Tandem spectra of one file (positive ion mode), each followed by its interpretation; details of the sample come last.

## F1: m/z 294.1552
strong (>30%): 105.0705 [C8H9+] 115.0758 [C6H11O2+] 117.0550 [C5H9O3+] 135.0656 [C5H11O4+] 143.0706
medium (5-30%): 73.0658 [C4H9O+] 118.0583 121.0288 [C7H5O2+] 144.0740
weak (<5%): 57.0346 [C3H5O+] 106.0738 116.0790 178.0326
Likely formula C12H20O7 ([M+NH4]+, ion C12H24NO7+). (p = 0.92). RT = 5.3 min

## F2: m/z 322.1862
strong (>30%): 115.0758 [C6H11O2+] 143.0707
medium (5-30%): 73.0658 [C4H9O+] 101.0604 [C5H9O2+] 107.0498 [C7H7O+] 117.0550 [C5H9O3+] 120.0813 144.0741 145.0498 [C6H9O4+] 151.0392 [C8H7O3+] 162.0914 [C10H12NO+] 197.0813
weak (<5%): 171.1013 [C9H15O3+]
Likely formula C14H24O7 ([M+NH4]+, ion C14H28NO7+). (p = 0.92). RT = 5.2 min

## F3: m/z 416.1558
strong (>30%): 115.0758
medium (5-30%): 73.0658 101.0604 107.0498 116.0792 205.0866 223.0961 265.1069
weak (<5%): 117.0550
Not annotated. RT = 5.3 min

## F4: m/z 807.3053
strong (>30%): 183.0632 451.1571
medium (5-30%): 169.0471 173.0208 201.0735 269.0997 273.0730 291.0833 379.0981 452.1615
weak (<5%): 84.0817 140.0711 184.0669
No annotation. RT = 5.2 min

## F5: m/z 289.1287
strong (>30%): 73.0658 [C4H9O+] 101.0605 [C5H9O2+] 111.0445 [C6H7O2+] 129.0551 [C6H9O3+]
medium (5-30%): 55.0553 [C4H7+] 57.0346 [C3H5O+] 85.0291 [C4H5O2+] 89.0241 [C3H5O3+] 101.0239 [C4H5O3+] 102.0637 115.0394 [C5H7O3+] 115.0758 [C6H11O2+] 117.0551 [C5H9O3+] 143.0706 145.0499 [C6H9O4+] 155.0702 [C8H11O3+] 157.0496 [C7H9O4+] 171.0653 [C8H11O4+] 185.0811 [C9H13O4+] 199.0606 [C9H11O5+ (C4H10O2 lost)] 219.0541 233.0656 [C9H13O7+ (C4H8 lost)] 289.1278 [C13H21O7+ precursor]
weak (<5%): 139.0392 [C7H7O3+]
Formula C13H20O7 ([M+H]+), rings plus double bonds: 4. No structure assigned. RT = 5.7 min

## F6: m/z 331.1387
strong (>30%): 73.0658 [C4H9O+] 101.0605 [C5H9O2+] 111.0446 [C6H7O2+] 115.0758 [C6H11O2+] 117.0551 [C5H9O3+] 143.0707 153.0549 [C8H9O3+] 171.0655 [C8H11O4+] 250.0837 [C13H14O5+•]
medium (5-30%): 57.0346 [C3H5O+] 71.0501 [C4H7O+] 86.0610 103.0396 [C4H7O3+] 105.0706 [C8H9+] 111.0058 115.0398 [C5H7O3+] 120.0810 127.0761 [C7H11O2+] 129.0549 [C6H9O3+] 145.0497 [C6H9O4+] 159.0652 [C7H11O4+] 167.0680 185.0428 187.0602 [C8H11O5+] 191.0718 191.9871 209.9979 313.1282 [C15H21O7+ (H2O lost)]
Formula only (level 4): C15H22O8, [M+H]+. RT = 5.1 min

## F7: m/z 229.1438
strong (>30%): 73.0658 [C4H9O+] 83.0864 [C6H11+] 101.0604 [C5H9O2+] 111.0809 [C7H11O+] 129.0551 [C6H9O3+] 155.0703 [C8H11O3+ (C4H10O lost)]
medium (5-30%): 67.0552 [C5H7+] 69.0709 [C5H9+] 71.0502 [C4H7O+] 85.0292 [C4H5O2+] 86.0609 86.0972 87.0449 [C4H7O2+] 93.0707 [C7H9+] 101.0240 [C4H5O3+] 113.0602 [C6H9O2+] 115.0394 [C5H7O3+] 117.0551 [C5H9O3+] 121.0653 [C8H9O+] 139.0757 [C8H11O2+ (C4H10O2 lost)] 141.0913 [C8H13O2+ (C4H8O2 lost)] 143.0708 145.0498 [C6H9O4+ (C6H12 lost)] 163.9402 181.9509 211.1329 [C12H19O3+ (H2O lost)] 227.1392 229.1408
Level 4: C12H21O4+. RT = 4.7 min

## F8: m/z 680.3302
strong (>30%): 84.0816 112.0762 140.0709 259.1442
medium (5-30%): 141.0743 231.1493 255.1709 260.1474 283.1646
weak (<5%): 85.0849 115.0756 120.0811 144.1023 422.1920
Unassigned. RT = 5.3 min

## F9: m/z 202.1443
strong (>30%): 86.0609 [C4H8NO+]
medium (5-30%): 73.0658 [C4H9O+] 87.0641 101.0240 [C4H5O3+] 101.0604 [C5H9O2+] 111.0445 [C6H7O2+ (C4H13NO lost)] 128.0710 [C6H10NO2+ (C4H10O lost)] 129.0551 [C6H9O3+ (C4H11N lost)] 146.0814 [C6H12NO3+ (C4H8 lost)]
weak (<5%): 141.0912 [C8H13O2+ (C2H7NO lost)]
Likely formula C10H19NO3 ([M+H]+, ion C10H20NO3+). Likely class: Carboxylic acids and derivatives. (p = 0.90). RT = 5.7 min

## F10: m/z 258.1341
strong (>30%): 101.0605 [C5H9O2+] 115.0758 [C6H11O2+] 159.0653 [C7H11O4+ (C5H9NO lost)] 181.0862 [C10H13O3+ (C2H7NO2 lost)]
medium (5-30%): 57.0346 [C3H5O+] 73.0658 [C4H9O+] 86.0608 87.0449 [C4H7O2+] 115.0394 [C5H7O3+] 135.0808 [C9H11O+] 139.0757 [C8H11O2+] 149.0964 [C10H13O+] 155.0681 156.0714 160.0687 163.0754 [C10H11O2+ (C2H9NO3 lost)] 167.1069 [C10H15O2+ (C2H5NO3 lost)] 182.0897 187.0966 [C9H15O4+ (C3H5NO lost)] 223.0965 [C12H15O4+ (H2O + NH3 lost)] 256.1237
weak (<5%): 69.0710 [C5H9+] 83.0499 [C5H7O+] 117.0550 [C5H9O3+]
Likely formula C12H16O5 ([M+NH4]+, ion C12H20NO5+). (p = 0.93). RT = 4.9 min

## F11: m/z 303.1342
strong (>30%): 68.0505 [C4H6N+] 120.0812 [C8H10N+] 215.1181 [C13H15N2O+ (C3H4O3 lost)]
medium (5-30%): 70.0661 [C4H8N+] 73.0658 [C4H9O+] 115.0758 [C6H11O2+] 121.0847 170.0966 [C12H12N+] 187.1233 [C12H15N2+] 216.1215 243.1127 [C14H15N2O2+ (C2H4O2 lost)] 303.1340 [C16H19N2O4+ precursor]
weak (<5%): 143.0706 188.1270 261.1234 [C14H17N2O3+ (C2H2O lost)]
Likely formula C16H18N2O4 ([M+H]+, ion C16H19N2O4+). Likely class: Carboxylic acids and derivatives. (p = 0.99). RT = 4.8 min

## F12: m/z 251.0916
strong (>30%): 73.0658 [C4H9O+] 107.0498 [C7H7O+] 115.0758 [C6H11O2+] 117.0550 [C5H9O3+] 121.0289 [C7H5O2+] 143.0707 151.0392 [C8H7O3+]
medium (5-30%): 55.0553 [C4H7+] 101.0606 [C5H9O2+] 105.0704 [C8H9+] 113.9640 116.0792 122.0322 123.0446 [C7H7O2+] 131.0707 [C6H11O3+] 135.0807 [C9H11O+] 145.0499 [C6H9O4+] 152.0425 161.0233 [C9H5O3+ (C4H10O2 lost)] 173.0812 175.0370 179.0344 [C9H7O4+ (C4H8O lost)] 181.0862 [C10H13O3+ (C3H2O2 lost)] 187.0970 204.0661 214.0500 215.0917 251.0899 [C13H15O5+ precursor]
Ion formula probably C13H15O5+. (p = 0.68). RT = 5.2 min

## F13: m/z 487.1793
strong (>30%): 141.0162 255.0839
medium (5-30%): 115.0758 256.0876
No confident match or formula. RT = 5.2 min

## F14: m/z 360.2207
strong (>30%): 73.0658 [C4H9O+] 101.0605 [C5H9O2+] 115.0758 [C6H11O2+] 143.0708 203.1798 [C15H23+] 220.0609
medium (5-30%): 87.0449 [C4H7O2+] 95.0865 [C7H11+] 100.1129 [C6H14N+] 101.0240 [C4H5O3+] 109.1018 [C8H13+] 117.0552 [C5H9O3+] 122.0276 [C3H8NO2S+] 123.1171 [C9H15+] 125.0966 [C8H13O+] 127.0759 [C7H11O2+] 129.0549 [C6H9O3+] 135.1172 [C10H15+] 145.0500 [C6H9O4+] 149.1328 [C11H17+] 161.1329 [C12H17+] 171.0655 [C8H11O4+] 173.0811 [C8H13O4+] 204.1839 221.1902 [C15H25O+] 246.1156 [C11H20NO3S+] 324.1999 [C18H30NO2S+ (2 H2O lost)] 342.2112 [C18H32NO3S+ (H2O lost)]
Likely formula C18H33NO4S ([M+H]+, ion C18H34NO4S+). (p = 0.81). RT = 4.6 min

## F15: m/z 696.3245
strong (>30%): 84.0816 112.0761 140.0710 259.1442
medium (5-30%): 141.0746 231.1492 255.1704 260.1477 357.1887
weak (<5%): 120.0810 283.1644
No annotation. RT = 4.8 min

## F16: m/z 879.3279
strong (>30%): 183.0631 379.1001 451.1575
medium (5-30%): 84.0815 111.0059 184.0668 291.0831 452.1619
No confident match or formula. RT = 5.3 min

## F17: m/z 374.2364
strong (>30%): 100.1128 [C6H14N+] 134.0275 [C4H8NO2S+]
medium (5-30%): 73.0658 [C4H9O+] 88.0224 [C3H6NS+] 101.0605 [C5H9O2+] 115.0758 [C6H11O2+] 117.0552 [C5H9O3+] 120.0814 [C8H10N+] 129.0551 [C6H9O3+] 143.0706 149.1329 [C11H17+] 173.0810 [C8H13O4+] 201.1122 [C10H17O4+] 203.1799 [C15H23+] 205.1954 [C15H25+] 229.1081 257.0107 275.0212
weak (<5%): 85.0293 [C4H5O2+] 135.0314 135.1172 [C10H15+] 203.0228 355.1367
Ion formula probably C19H36NO4S+. (p = 0.56). RT = 5.1 min

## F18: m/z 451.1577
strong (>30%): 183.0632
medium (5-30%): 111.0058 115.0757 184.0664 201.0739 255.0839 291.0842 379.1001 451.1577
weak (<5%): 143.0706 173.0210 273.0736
No confident match or formula. RT = 5.2 min

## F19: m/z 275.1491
strong (>30%): 71.0865 [C5H11+] 73.0658 [C4H9O+] 117.0550 [C5H9O3+] 131.0343 [C5H7O4+] 143.0705
medium (5-30%): 57.0346 [C3H5O+] 75.0450 [C3H7O2+] 85.0292 [C4H5O2+] 86.0971 97.0655 [C6H9O+] 101.0240 [C4H5O3+] 101.0604 [C5H9O2+] 103.0396 [C4H7O3+] 111.0445 [C6H7O2+] 115.0758 [C6H11O2+] 127.0757 [C7H11O2+] 128.1078 129.0551 [C6H9O3+] 135.0656 [C5H11O4+] 141.0913 [C8H13O2+] 148.0757 155.0703 [C8H11O3+] 159.0442 [C10H7O2+] 162.9978 182.0816 201.1123 [C10H17O4+ (C3H6O2 lost)] 228.0691
weak (<5%): 71.0501 [C4H7O+]
Likely formula C13H22O6 ([M+H]+, ion C13H23O6+). (p = 0.74). RT = 5.2 min

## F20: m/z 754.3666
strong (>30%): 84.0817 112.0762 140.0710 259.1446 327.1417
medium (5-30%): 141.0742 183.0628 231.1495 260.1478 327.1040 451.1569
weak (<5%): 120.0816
Not annotated. RT = 5.1 min

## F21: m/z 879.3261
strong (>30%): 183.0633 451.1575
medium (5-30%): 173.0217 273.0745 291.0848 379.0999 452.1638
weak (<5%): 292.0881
No annotation. RT = 5.1 min

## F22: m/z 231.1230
strong (>30%): 73.0658 [C4H9O+] 89.0242 [C3H5O3+] 101.0605 [C5H9O2+] 129.0551 [C6H9O3+] 133.0288 [C8H5O2+ (C3H14O3 lost)]
medium (5-30%): 57.0346 [C3H5O+] 69.0709 [C5H9+] 71.0138 [C3H3O2+] 71.0502 [C4H7O+] 83.0864 [C6H11+] 86.0973 87.0449 [C4H7O2+] 87.0813 [C5H11O+] 88.0765 101.0240 [C4H5O3+] 102.0636 109.1017 [C8H13+] 111.0446 [C6H7O2+] 113.0602 [C6H9O2+] 115.0395 [C5H7O3+] 117.0551 [C5H9O3+] 131.0707 [C6H11O3+] 141.0551 [C7H9O3+ (C4H10O2 lost)] 143.0705 145.0496 [C6H9O4+ (C5H10O lost)] 213.1127 [C11H17O4+ (H2O lost)] 229.1423 231.1229 [C11H19O5+ precursor]
Ion formula probably C11H19O5+. (p = 0.52). RT = 4.9 min

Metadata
Species: Fusarium fujikuroi
MS platform: Q Exactive
Study design: Fusarium fujikuroi was grown in high- or low-nitrogen ICI medium, with or without conditioned medium from Ralstonia solanacearum GMI1000 or its ralsolamycin-deficient ΔrmyA mutant. The study asks how the bacterial lipopeptide ralsolamycin changes fungal secondary metabolite production.
This injection: material: culture extract; treatment: conditioned medium of R. solanacearum ΔrmyA mutant (no ralsolamycin); medium: high-nitrogen ICI medium (60 mM NH4NO3)
Title: Fusarium
